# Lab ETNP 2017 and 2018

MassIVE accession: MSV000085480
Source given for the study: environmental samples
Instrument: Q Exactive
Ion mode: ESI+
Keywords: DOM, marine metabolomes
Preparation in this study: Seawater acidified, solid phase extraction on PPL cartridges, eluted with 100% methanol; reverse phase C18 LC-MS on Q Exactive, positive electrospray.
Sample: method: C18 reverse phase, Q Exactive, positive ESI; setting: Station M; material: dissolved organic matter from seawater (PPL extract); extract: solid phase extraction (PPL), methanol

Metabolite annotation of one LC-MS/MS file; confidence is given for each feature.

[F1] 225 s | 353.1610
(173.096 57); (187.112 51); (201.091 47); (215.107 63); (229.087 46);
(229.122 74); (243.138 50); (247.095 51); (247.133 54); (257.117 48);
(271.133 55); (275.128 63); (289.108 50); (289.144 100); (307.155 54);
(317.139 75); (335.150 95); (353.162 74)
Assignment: Precursor ion composition C19H21N4O3+; no structure assigned.
Peak assignments: 173.096 = C12H13O+; 187.112 = C13H15O+; 201.091 = C13H13O2+; 215.107 = C14H15O2+; 229.087 = C14H13O3+; 229.122 = C15H17O2+; 243.138 = C16H19O2+; 247.095 = C12H13N3O3+•; 247.133 = C15H19O3+; 257.117 = C16H17O3+ (C3H4N4 lost); 271.133 = C17H19O3+ (C2H2N4 lost); 275.128 = C17H15N4+ (C2H6O3 lost); 289.108 = C17H13N4O+ (C2H8O2 lost); 289.144 = C18H17N4+ (CH2O2 + H2O lost); 307.155 = C18H19N4O+ (CH2O2 lost); 317.139 = C19H17N4O+ (2 H2O lost); 335.150 = C19H19N4O2+ (H2O lost); 353.162 = C19H21N4O3+ (precursor)

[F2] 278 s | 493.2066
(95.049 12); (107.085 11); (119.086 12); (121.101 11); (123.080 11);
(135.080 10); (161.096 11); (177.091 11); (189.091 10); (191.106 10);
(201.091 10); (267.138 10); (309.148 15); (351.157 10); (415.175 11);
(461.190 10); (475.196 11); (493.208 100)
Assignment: Likely formula C25H32O10 ([M+H]+, ion C25H33O10+).
Peak assignments: 95.049 = C6H7O+; 107.085 = C8H11+; 119.086 = C9H11+; 121.101 = C9H13+; 123.080 = C8H11O+; 135.080 = C9H11O+; 161.096 = C11H13O+; 177.091 = C11H13O2+; 189.091 = C12H13O2+; 191.106 = C12H15O2+; 201.091 = C13H13O2+; 267.138 = C18H19O2+; 309.148 = C20H21O3+; 415.175 = C23H27O7+ (C2H6O3 lost); 475.196 = C25H31O9+ (H2O lost); 493.208 = C25H33O10+ (precursor)

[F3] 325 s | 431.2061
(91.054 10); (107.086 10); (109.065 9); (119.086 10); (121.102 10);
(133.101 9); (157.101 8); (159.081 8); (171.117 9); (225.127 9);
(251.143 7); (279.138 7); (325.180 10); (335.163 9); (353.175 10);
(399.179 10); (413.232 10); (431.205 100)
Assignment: Ion formula C24H31O7+; adduct and structure open.
Possible structures for C24H30O7 [M+H]+ (probability): COC(=O)C1CC23OC2C(=O)CCC3(C)C23OC2CC2(C)C(CCC24CCC(=O)O4)C13: 0.30; COC(=O)C1C(O)C2=CC(=O)CCC2(C)C23OC2CC2(C)C(CCC24CCC(=O)O4)C13: 0.08; COC(=O)C1CC2=COC(=O)CCC2(C)C23OC2CC2(C)C(CCC24CCC(=O)O4)C13: 0.07; CC1OC2OC(=O)C3(C)CC4=C(CO)C5=C(CCC4(C)C(C1=O)C23)C(C)(C)OC(=O)C5: 0.04; other: 0.51
Peak assignments: 91.054 = C7H7+; 107.086 = C8H11+; 109.065 = C7H9O+; 119.086 = C9H11+; 121.102 = C9H13+; 133.101 = C10H13+; 157.101 = C12H13+; 159.081 = C11H11O+; 171.117 = C13H15+; 225.127 = C16H17O+; 251.143 = C18H19O+; 279.138 = C19H19O2+; 325.180 = C21H25O3+; 335.163 = C22H23O3+ (C2H8O4 lost); 353.175 = C22H25O4+ (C2H6O3 lost); 399.179 = C23H27O6+ (CH4O lost); 431.205 = C24H31O7+ (precursor)

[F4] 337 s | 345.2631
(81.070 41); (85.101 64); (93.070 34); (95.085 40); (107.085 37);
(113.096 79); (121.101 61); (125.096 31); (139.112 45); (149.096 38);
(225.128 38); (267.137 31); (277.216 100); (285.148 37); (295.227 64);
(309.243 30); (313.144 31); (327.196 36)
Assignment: Likely formula C19H36O5 ([M+H]+, ion C19H37O5+).
Peak assignments: 81.070 = C6H9+; 85.101 = C6H13+; 93.070 = C7H9+; 95.085 = C7H11+; 107.085 = C8H11+; 113.096 = C7H13O+; 121.101 = C9H13+; 125.096 = C8H13O+; 139.112 = C9H15O+; 149.096 = C10H13O+; 277.216 = C18H29O2+ (CH8O3 lost); 295.227 = C18H31O3+ (CH6O2 lost); 309.243 = C19H33O3+ (2 H2O lost)

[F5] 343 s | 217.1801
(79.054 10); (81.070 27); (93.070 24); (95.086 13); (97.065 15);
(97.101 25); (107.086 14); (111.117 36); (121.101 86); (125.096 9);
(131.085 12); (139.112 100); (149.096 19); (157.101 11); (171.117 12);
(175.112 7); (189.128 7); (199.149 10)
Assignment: Likely formula C12H24O3 ([M+H]+, ion C12H25O3+).
Peak assignments: 79.054 = C6H7+; 81.070 = C6H9+; 93.070 = C7H9+; 95.086 = C7H11+; 97.065 = C6H9O+; 97.101 = C7H13+; 107.086 = C8H11+; 111.117 = C8H15+; 121.101 = C9H13+ (C3H12O3 lost); 139.112 = C9H15O+ (C3H10O2 lost)
